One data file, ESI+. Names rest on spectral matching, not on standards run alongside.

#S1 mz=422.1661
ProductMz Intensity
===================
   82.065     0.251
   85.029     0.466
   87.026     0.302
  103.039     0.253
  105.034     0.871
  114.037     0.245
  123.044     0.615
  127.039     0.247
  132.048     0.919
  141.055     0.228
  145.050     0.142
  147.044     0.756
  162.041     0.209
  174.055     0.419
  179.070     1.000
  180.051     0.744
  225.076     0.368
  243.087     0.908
The ion is C17H28NO11+. Estimated probability 0.99. It comes off at 345 s. Collision energy 30.
Peak assignments: 85.029 = C4H5O2+; 103.039 = C4H7O3+; 105.034 = C7H5O+; 123.044 = C7H7O2+; 127.039 = C6H7O3+; 141.055 = C7H9O3+; 145.050 = C6H9O4+; 147.044 = C9H7O2+; 174.055 = C10H8NO2+; 179.070 = C10H11O3+; 180.051 = C5H10NO6+; 225.076 = C11H13O5+ (loss of C6H15NO6); 243.087 = C11H15O6+ (loss of C6H13NO5)

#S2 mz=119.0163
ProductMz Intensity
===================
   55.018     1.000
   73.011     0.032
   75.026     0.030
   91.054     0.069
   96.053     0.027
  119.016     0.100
Best ion formula, uncertain: C4H7O2S+. Estimated probability 0.59. It comes off at 345 s. Collision energy 30.
Peak assignments: 55.018 = C3H3O+ (loss of CH4OS); 119.016 = precursor

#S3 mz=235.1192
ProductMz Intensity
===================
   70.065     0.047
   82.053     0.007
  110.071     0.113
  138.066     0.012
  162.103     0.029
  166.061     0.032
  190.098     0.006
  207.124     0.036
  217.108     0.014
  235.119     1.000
Neutral formula C11H14N4O2 ([M+H]+); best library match Cyclo(his-pro), SMILES O=C1NC(Cc2cnc[nH]2)C(=O)N2CCCC12. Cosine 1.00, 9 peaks. It comes off at 348 s. Collision energy 30.
Peak assignments: 70.065 = C4H8N+ (loss of C7H7N3O2); 110.071 = C5H8N3+ (loss of C6H7NO2); 138.066 = C6H8N3O+ (loss of C5H7NO); 162.103 = C9H12N3+ (loss of C2H3NO2); 166.061 = C7H8N3O2+ (loss of C4H7N); 190.098 = C10H12N3O+ (loss of CH3NO); 207.124 = C10H15N4O+ (loss of CO); 217.108 = C11H13N4O+ (loss of H2O); 235.119 = precursor

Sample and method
Species: Arabidopsis thaliana
Acquired on: Thermo Q Exactive HF hybrid Orbitrap
Sample: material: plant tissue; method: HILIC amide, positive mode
Project: Arabidopsis Nit1 knockout metabolomics
Accession: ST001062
